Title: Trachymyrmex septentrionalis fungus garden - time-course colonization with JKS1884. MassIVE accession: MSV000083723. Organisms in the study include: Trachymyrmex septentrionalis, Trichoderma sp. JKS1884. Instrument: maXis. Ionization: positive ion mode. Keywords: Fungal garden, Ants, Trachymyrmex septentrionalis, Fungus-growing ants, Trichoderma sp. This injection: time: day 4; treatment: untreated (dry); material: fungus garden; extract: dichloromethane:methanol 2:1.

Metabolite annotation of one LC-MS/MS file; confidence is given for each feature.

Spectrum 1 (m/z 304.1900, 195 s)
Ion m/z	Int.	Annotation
286.1797	100.0	C18H24NO2+ (loss of H2O)
287.1822	20.0
304.1901	24.6	precursor
-> Composition C18H26NO3+; not identified further.

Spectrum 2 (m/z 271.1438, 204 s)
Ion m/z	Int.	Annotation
199.0499	7.1
214.0736	100.0	C12H10N2O2+•
215.0791	22.4
271.1435	26.0	precursor
-> Neutral formula C16H18N2O2 ([M+H]+); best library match Quinolactacin A, SMILES CCC(C)C1NC(=O)c2c1n(C)c1ccccc1c2=O.

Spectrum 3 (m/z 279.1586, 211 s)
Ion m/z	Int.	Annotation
95.0891	12.3
105.0732	15.5
107.0869	18.4	C8H11+
119.0876	18.7
131.0879	23.0
133.0984	9.8
144.0919	9.5
145.0640	7.7
145.1023	42.6	C11H13+
147.1225	10.6
153.0928	22.2	C9H13O2+
157.1003	17.6
158.1097	14.5	C12H14+•
159.0828	16.0
159.1181	40.9	C12H15+
160.1237	8.6
161.0999	8.4
161.1356	22.4
171.1178	26.6	C13H15+
173.1329	100.0	C13H17+
174.1372	22.8
177.0919	17.0	C11H13O2+
187.1474	67.6
188.1509	15.3
189.1312	10.7
197.1313	12.9
215.1428	28.8	C15H19O+ (loss of CH2O2 + H2O)
233.1541	24.3	C15H21O2+ (loss of CH2O2)
-> Ion C16H23O4+, likely [M+H]+ of C16H22O4; structure open.

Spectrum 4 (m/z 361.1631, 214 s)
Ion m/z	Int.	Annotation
135.0860	5.5
145.1032	7.2
159.1194	5.3
169.1053	5.8
177.0544	8.0	C10H9O3+
177.0878	6.8
185.0963	8.0	C13H13O+
203.0720	9.9	C12H11O3+
209.0969	16.9	C15H13O+
217.0864	39.7	C13H13O3+
223.1478	7.8	C17H19+
224.1200	26.6	C16H16O+•
225.1262	7.9
227.1055	5.9
229.0825	10.2
230.0919	6.4
241.1583	5.2
251.1430	30.4	C18H19O+
252.1472	12.0
255.1015	6.2	C16H15O3+
268.1025	7.2
269.1108	5.4
269.1494	7.8
279.1388	8.7	C19H19O2+ (loss of CH6O4)
282.1244	5.9
297.1487	100.0	C19H21O3+ (loss of CH2O2 + H2O)
298.1495	16.1
343.1550	7.5	C20H23O5+ (loss of H2O)
-> Ion C20H25O6+, likely [M+H]+ of C20H24O6; structure open.

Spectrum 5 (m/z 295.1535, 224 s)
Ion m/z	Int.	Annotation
105.0724	31.8
119.0863	18.5	C9H11+
121.1050	18.2
123.0452	24.4	C7H7O2+
135.1193	32.6
143.0863	15.9	C11H11+
145.1019	34.2	C11H13+
157.1030	16.8	C12H13+
159.1185	30.0	C12H15+
161.1317	38.6
171.1164	53.3
173.1346	41.9
185.0960	20.9	C13H13O+
185.1328	78.2	C14H17+
187.1486	45.9	C14H19+
189.1272	32.5	C13H17O+
195.1183	18.9	C15H15+
197.1328	46.4	C15H17+ (loss of CH6O5)
202.1072	18.5
203.1427	15.9
213.1271	82.7	C15H17O+ (loss of CH6O4)
215.1433	55.8	C15H19O+ (loss of CH4O4)
217.1200	16.2
231.1387	100.0	C15H19O2+ (loss of CH2O2 + H2O)
233.1558	59.0	C15H21O2+ (loss of CH2O3)
249.1443	16.8
251.1592	16.6
295.1520	29.5
-> Ion C16H23O5+, likely [M+H]+ of C16H22O5; structure open.
Candidates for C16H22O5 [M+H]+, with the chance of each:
Oidiolactone e, CC1(C(=O)O)CCCC2(C)C3CC(=O)OCC3(O)C=CC12, p=0.07
Oidiolactone F, CC1(C(=O)O)CCCC2(C)C1CC=C1COC(=O)CC12O, p=0.04
none of these, p=0.89

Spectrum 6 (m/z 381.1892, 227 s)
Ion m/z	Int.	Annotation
145.1019	25.1	C11H13+
173.1333	52.8	C13H17+
175.0767	41.1	C11H11O2+
175.1119	34.9	C12H15O+
201.0915	38.3	C13H13O2+
209.0824	43.4	C11H13O4+
211.1488	35.0	C16H19+
215.1430	48.6	C15H19O+
219.1003	26.0
225.1644	27.0	C17H21+
229.1596	50.1	C16H21O+
239.1417	37.4
243.1756	25.5	C17H23O+
247.0955	48.5
253.1575	55.4
257.1537	49.6	C17H21O2+
271.1693	100.0	C18H23O2+
273.1809	26.9
275.1657	42.6	C17H23O3+
277.1424	36.5
281.1531	55.0
289.1829	30.2	C18H25O3+ (loss of C2H4O4)
299.1638	80.8	C19H23O3+ (loss of CH6O4)
303.1556	29.4
317.1725	53.0
327.1597	33.3	C20H23O4+ (loss of 3 H2O)
345.1681	99.9
363.1798	38.2	C20H27O6+ (loss of H2O)
-> Ion C20H29O7+, likely [M+H]+ of C20H28O7; structure open.

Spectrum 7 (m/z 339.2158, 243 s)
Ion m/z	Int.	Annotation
107.0885	17.8
121.1026	28.1	C9H13+
131.0871	16.2	C10H11+
133.1026	14.8	C10H13+
135.1199	14.6
145.1029	23.3	C11H13+
147.1180	31.9	C11H15+
149.1352	15.9
157.1034	12.0
159.1149	20.1
161.1351	20.3
171.1161	33.9
173.1337	100.0	C13H17+
175.1115	13.7	C12H15O+
175.1470	13.5
185.1312	26.2
191.1414	14.6
199.1479	13.5
213.1633	12.7
227.1775	13.8
229.1953	16.1	C17H25+
237.1638	13.0	C18H21+
239.1808	18.0	C18H23+
245.1894	16.6
255.1741	14.5	C18H23O+ (loss of CH8O4)
257.1911	32.3	C18H25O+ (loss of CH6O4)
258.1906	13.8
275.1990	22.4
-> Ion C19H31O5+, likely [M+H]+ of C19H30O5; structure open.

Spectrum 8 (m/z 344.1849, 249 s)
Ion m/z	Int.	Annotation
117.0730	6.8
143.0856	6.1	C11H11+
145.0438	5.3
145.0662	69.9	C10H9O+
146.0688	8.8
147.0808	13.9	C10H11O+
159.1175	9.1	C12H15+
161.0939	8.3
171.0822	6.3	C12H11O+
173.0924	5.3
175.1091	6.0
176.0683	5.7
195.1225	5.7
199.0767	14.5	C13H11O2+
201.0935	7.7
202.1082	5.9	C9H16NO4+
211.0719	5.5
238.1328	11.8
243.1066	5.6
253.1607	32.1	C18H21O+ (loss of C2H5NO3)
254.1612	7.0
273.1520	6.8
281.1534	8.3	C19H21O2+ (loss of CH5NO2)
297.1461	10.8
299.1650	100.0	C19H23O3+ (loss of CH3NO)
300.1638	21.9
327.1513	6.6
328.1869	8.6
-> Composition C20H26NO4+; not identified further.

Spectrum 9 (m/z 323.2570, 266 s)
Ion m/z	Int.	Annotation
95.0897	32.8
105.0727	13.2
107.0893	34.6
109.1031	25.0
119.0861	17.8	C9H11+
121.1034	31.2
123.1183	18.7	C9H15+
133.1012	26.8	C10H13+
135.1175	63.2	C10H15+
145.1023	18.1	C11H13+
147.1177	36.7	C11H15+
149.0981	20.4
149.1328	100.0	C11H17+
150.1376	14.3
159.1186	19.8	C12H15+
161.1343	22.4	C12H17+
163.1491	20.3	C12H19+
173.1352	13.9
175.1119	17.6	C12H15O+
175.1478	12.4
177.1642	27.0	C13H21+
189.1261	12.4
215.1819	17.0
241.1923	11.4
243.1744	18.8	C17H23O+ (loss of C3H12O2)
269.1879	13.4
277.2542	31.5	C19H33O+ (loss of CH2O2)
278.2610	19.8
-> Composition C20H35O3+; not identified further.

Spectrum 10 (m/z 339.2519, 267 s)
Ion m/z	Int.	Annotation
95.0877	15.7
105.0717	16.3
107.0852	20.7	C8H11+
109.1045	23.8
119.0886	20.0
121.1031	29.2
123.1181	18.2	C9H15+
131.0866	15.4	C10H11+
133.1021	35.4	C10H13+
135.1186	19.9	C10H15+
145.1022	27.3	C11H13+
147.1171	100.0	C11H15+
149.1326	36.2	C11H17+
157.1040	14.6
159.1164	19.7
161.1331	25.4	C12H17+
173.1328	23.7	C13H17+
175.1492	76.7	C13H19+
177.1282	19.7	C12H17O+
177.1642	48.1	C13H21+
187.1491	24.4
189.1636	34.3	C14H21+
193.1242	45.3	C12H17O2+
221.1556	24.3	C14H21O2+
273.2207	14.7
275.1974	20.0
275.2365	25.5	C19H31O+ (loss of CH2O2 + H2O)
291.2297	25.5
-> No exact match. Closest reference: Cupressicacid, C=CC(C)(O)CCC1C(=C)CCC2C(C)(C(=O)O)CCCC12C ([M+H]+ 321.2424), shifted by +18.0106 (+H2O). (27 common, 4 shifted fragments) Ion formula C20H35O4+. The link is tentative.

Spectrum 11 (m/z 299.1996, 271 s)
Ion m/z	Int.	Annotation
95.0885	16.3
119.0885	14.2
131.0847	19.6
143.0871	17.4	C11H11+
145.1016	100.0	C11H13+
146.1065	18.4
155.0860	14.0	C12H11+
157.1042	16.9
159.1181	38.5	C12H15+
169.1008	27.1
171.1150	18.7
173.1346	17.6
183.1183	42.6	C14H15+
195.1193	53.4
196.1213	28.1
197.1329	52.6	C15H17+
198.1382	13.9
209.1334	19.0	C16H17+ (loss of C4H10O2)
211.1507	29.6	C16H19+ (loss of C4H8O2)
215.1427	19.1	C15H19O+ (loss of C5H8O)
236.1582	33.0	C18H20+•
237.1649	15.3	C18H21+ (loss of C2H6O2)
251.1790	38.1	C19H23+ (loss of CH4O2)
252.1897	17.3	C19H24+•
253.1946	70.2
282.1605	33.8
297.1817	20.0
299.1967	40.7
-> Composition C20H27O2+; not identified further.

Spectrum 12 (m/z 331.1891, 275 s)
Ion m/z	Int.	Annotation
133.0667	4.8
145.0658	10.7	C10H9O+
157.1036	5.4
159.0816	22.8	C11H11O+
160.0862	4.4
161.0964	4.3	C11H13O+
171.0812	13.7	C12H11O+
185.0968	5.9	C13H13O+
189.0899	4.2
203.1066	100.0	C13H15O2+
204.1106	11.5
211.1119	4.3	C15H15O+
215.1064	11.7	C14H15O2+
227.1439	5.4	C16H19O+
229.1210	8.2
239.1427	5.7	C17H19O+ (loss of C3H8O3)
267.1742	9.7	C19H23O+ (loss of CH2O2 + H2O)
285.1481	5.4	C18H21O3+ (loss of C2H6O)
285.1833	4.7
313.1788	16.0
331.1890	17.4	precursor
-> Composition C20H27O4+; not identified further. Class: Prenol lipids.

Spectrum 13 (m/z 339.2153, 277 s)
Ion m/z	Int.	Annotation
95.0877	18.8
105.0744	18.3
107.0881	24.3
109.1035	20.0
119.0861	13.4	C9H11+
121.1026	34.5	C9H13+
133.1030	45.0	C10H13+
135.1192	22.2
145.1030	29.7	C11H13+
147.1191	59.5
149.1324	22.0	C11H17+
159.1182	34.0	C12H15+
161.1344	23.4
163.1110	18.7
173.1326	27.1	C13H17+
175.1485	18.2	C13H19+
187.1497	19.0	C14H19+
189.1637	35.8	C14H21+
193.1233	26.5	C12H17O2+
213.1659	18.4	C16H21+
229.1973	74.6	C17H25+
230.1988	19.5
231.2113	17.3	C17H27+
239.1774	21.9
257.1903	100.0	C18H25O+ (loss of CH6O4)
258.1925	15.2
275.2015	34.7	C18H27O2+ (loss of CH2O2 + H2O)
275.2307	25.3
-> Ion C19H31O5+, likely [M+H]+ of C19H30O5; structure open.

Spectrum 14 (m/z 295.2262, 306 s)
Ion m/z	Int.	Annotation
95.0522	15.5
95.0888	29.3
97.1041	11.4
105.0735	15.3
107.0878	32.4
109.0637	10.2
109.1028	14.8	C8H13+
119.0867	52.0	C9H11+
121.1016	31.8	C9H13+
125.0943	15.3
133.1033	33.4
135.0815	17.3	C9H11O+
135.1182	21.3	C10H15+
137.0981	15.9
145.0584	12.5
145.1031	30.3
147.1184	25.2	C11H15+
149.1033	9.9
151.1135	100.0	C10H15O+
152.1159	13.5
161.1310	11.3
163.1125	59.0	C11H15O+
179.1430	21.2	C12H19O+
241.1958	15.4	C18H25+ (loss of 3 H2O)
259.2042	13.4
260.2049	12.5
277.2151	64.4
278.2189	11.5
-> Composition C18H31O3+; not identified further.

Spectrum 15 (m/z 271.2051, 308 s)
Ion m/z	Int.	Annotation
109.1027	10.5	C8H13+
117.0724	10.5
129.0710	22.0	C10H9+
131.0886	29.5
142.0766	7.0
143.0866	30.0	C11H11+
145.1015	8.0	C11H13+
149.0965	12.9	C10H13O+
155.0855	16.7	C12H11+
156.0940	6.8
157.1021	20.1	C12H13+
167.0871	6.6
170.1097	7.0
171.1170	22.1	C13H15+
175.1113	8.2
181.1029	10.8
183.1163	12.1
189.1300	17.1
190.1313	8.7
195.1216	9.9
197.1361	11.5
210.1359	8.8
223.1491	100.0	C17H19+ (loss of C2H8O)
224.1515	19.8
225.1622	9.0
238.1712	63.8	C18H22+•
239.1739	17.0
253.1948	15.9	C19H25+ (loss of H2O)
-> Composition C19H27O+; not identified further.

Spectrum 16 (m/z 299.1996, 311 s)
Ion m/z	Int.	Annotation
102.0950	6.8
105.0703	7.3	C8H9+
109.1033	9.1
116.0681	4.7
119.0887	7.4
121.1024	7.8	C9H13+
123.1187	4.4
131.0856	9.0	C10H11+
132.0918	5.3
133.1015	4.4	C10H13+
135.0755	4.7
135.1176	4.6	C10H15+
140.1451	8.2
143.0899	5.3
145.1017	100.0	C11H13+
147.1198	16.0
155.0859	4.6	C12H11+
156.0925	6.2
161.0989	7.5
171.1186	6.3	C13H15+
198.1364	5.6
209.1497	4.9
225.1661	6.0	C17H21+ (loss of C3H6O2)
235.1649	9.3
253.1657	4.6
253.1925	7.6
284.1807	7.9
299.1982	23.3
-> Composition C20H27O2+; not identified further.

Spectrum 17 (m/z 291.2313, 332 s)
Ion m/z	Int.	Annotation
95.0882	28.6
105.0730	22.1
107.0878	44.2
108.0907	10.2
109.1021	33.4	C8H13+
119.0878	8.1
121.1022	68.8	C9H13+
123.1184	8.7	C9H15+
133.1021	20.8	C10H13+
135.1185	49.3	C10H15+
145.1003	8.5
147.1156	30.3
149.1341	100.0	C11H17+
150.1351	10.0
151.1133	10.5	C10H15O+
157.1005	13.2
159.1171	18.7	C12H15+
161.1346	37.9
163.1494	16.2	C12H19+
173.1334	13.0	C13H17+
175.1496	21.8	C13H19+
176.1564	11.3	C13H20+•
202.1096	9.1
209.1538	29.1	C13H21O2+ (loss of C6H10)
221.1518	19.2
222.1563	11.1
235.1679	8.5
291.2335	18.8	precursor
-> Composition C19H31O2+; not identified further.

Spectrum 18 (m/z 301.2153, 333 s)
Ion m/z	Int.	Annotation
110.1061	12.9
123.1194	11.6
133.1050	10.1
135.1211	9.6
140.1438	8.1
143.0892	12.2
145.0506	9.8
145.1018	10.8	C11H13+
147.1177	12.3	C11H15+
157.1011	11.6	C12H13+
159.1197	15.7
161.1340	15.6	C12H17+
163.1139	8.7
171.1186	8.9	C13H15+
173.0977	100.0	C12H13O+
173.1393	8.8
174.1017	16.8
179.1057	8.8
184.1240	8.1
185.0968	24.0	C13H13O+
187.1155	8.9
199.1105	34.9
209.1336	8.5
209.1502	7.8
237.1634	15.9
241.1947	7.8
255.2210	9.8
301.2160	9.8	precursor
-> Composition C20H29O2+; not identified further.

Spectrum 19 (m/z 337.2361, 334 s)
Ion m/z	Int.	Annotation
95.0902	30.2
107.0872	26.0	C8H11+
119.0875	40.8
121.1025	41.1	C9H13+
123.1189	31.0
133.1019	28.3	C10H13+
135.1191	35.5
139.1126	25.1	C9H15O+
145.1000	22.4
147.1177	52.6	C11H15+
149.1336	72.2	C11H17+
159.1194	29.0
161.1344	100.0	C12H17+
163.1123	25.3	C11H15O+
163.1483	25.9	C12H19+
171.1204	19.8
173.1330	20.5	C13H17+
175.1127	23.0	C12H15O+
175.1476	43.8
179.1070	22.1	C11H15O2+
191.1059	28.6
255.2126	23.4	C19H27+ (loss of CH6O4)
273.2194	38.5
283.2021	27.3
291.2323	74.4	C19H31O2+ (loss of CH2O2)
292.2356	20.1
301.2159	27.5	C20H29O2+ (loss of 2 H2O)
335.2177	43.4
-> Ion C20H33O4+, likely [M+H]+ of C20H32O4; structure open.
Candidates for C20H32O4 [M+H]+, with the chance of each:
Dihydroagathic acid, C=C1CCC2C(C)(C(=O)O)CCCC2(C)C1CCC(C)CC(=O)O, p=0.22
none of these, p=0.78

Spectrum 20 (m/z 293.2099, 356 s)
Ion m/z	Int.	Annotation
95.0542	6.0
96.0945	6.2
102.0808	6.9
105.0717	10.9
116.0653	5.9
117.0725	9.1
119.0868	7.3	C9H11+
125.9868	5.7
131.0898	6.5
135.1208	12.5
139.0811	8.0
147.1135	6.6
151.1130	11.8	C10H15O+
159.1199	7.2
161.0967	21.5	C11H13O+
191.1021	9.0
193.1222	6.2	C12H17O2+
202.1027	7.8
203.1403	6.7
216.1227	8.4
218.1578	5.8
219.1141	7.2
233.1517	25.1
247.0842	6.5
249.1452	6.1
249.1864	100.0	C16H25O2+ (loss of C2H4O)
250.1892	17.8
275.1981	7.2
-> Composition C18H29O3+; not identified further.

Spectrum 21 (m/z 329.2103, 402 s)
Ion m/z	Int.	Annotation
101.0266	4.8
102.0951	4.4
103.0552	4.4	C8H7+
104.9780	7.2
125.0631	5.3
133.0869	8.5
135.0812	5.5	C9H11O+
147.0855	5.6
161.0737	4.1
171.0163	5.2
171.0804	8.6	C12H11O+
171.1202	8.0
180.0528	5.0
185.0918	7.7
187.0859	7.3
187.1132	100.0	C13H15O+
188.1157	12.0
199.1159	12.6
213.1291	20.0	C15H17O+
214.1287	8.3
227.1412	15.1
227.1722	4.1
261.1545	4.5
269.1927	8.2	C19H25O+ (loss of C2H4O2)
284.2849	4.1
310.3032	5.3
310.3434	5.6
329.2103	5.2	precursor
-> Ion C21H29O3+, likely [M+H]+ of C21H28O3; structure open. Class: Prenol lipids.
Candidates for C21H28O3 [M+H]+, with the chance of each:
methyl 7-oxodehydroabietate, COC(=O)C1(C)CCCC2(C)c3ccc(C(C)C)cc3C(=O)CC12, p=0.29
CCC1(C(=O)O)CCCC2(C)c3ccc(C(C)C)cc3C(=O)CC12, p=0.05
none of these, p=0.66

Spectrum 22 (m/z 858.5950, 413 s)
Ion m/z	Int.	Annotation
121.0984	19.4
184.0748	100.0	C5H15NO4P+
191.1802	16.7	C14H23+
202.1454	16.8	C10H20NO3+
207.0991	18.4
236.1501	69.1	C10H22NO5+
260.1508	38.3	C12H22NO5+
290.1575	18.6
374.2151	19.5	C25H28NO2+
402.2488	37.7
416.2658	21.4
498.3796	41.3
499.3810	17.0
510.3434	17.7
514.3729	50.0
515.3754	28.7
556.3486	32.8
676.4347	50.0	C38H63NO7P+
680.4749	30.7
695.4879	19.4
706.4965	24.5
756.5861	29.5
772.5964	22.9	C50H78NO5+ (loss of H7O3P)
773.5735	20.7
788.5684	18.1	C46H79NO7P+ (loss of C4H6O)
789.5722	20.9
790.5697	20.6
858.5958	25.5	precursor
-> Fragments are those of a phosphatidylcholine. Mass fits PC 42:8, C50H84NO8P, as [M+H]+. Sum composition; the individual chains are not resolved.
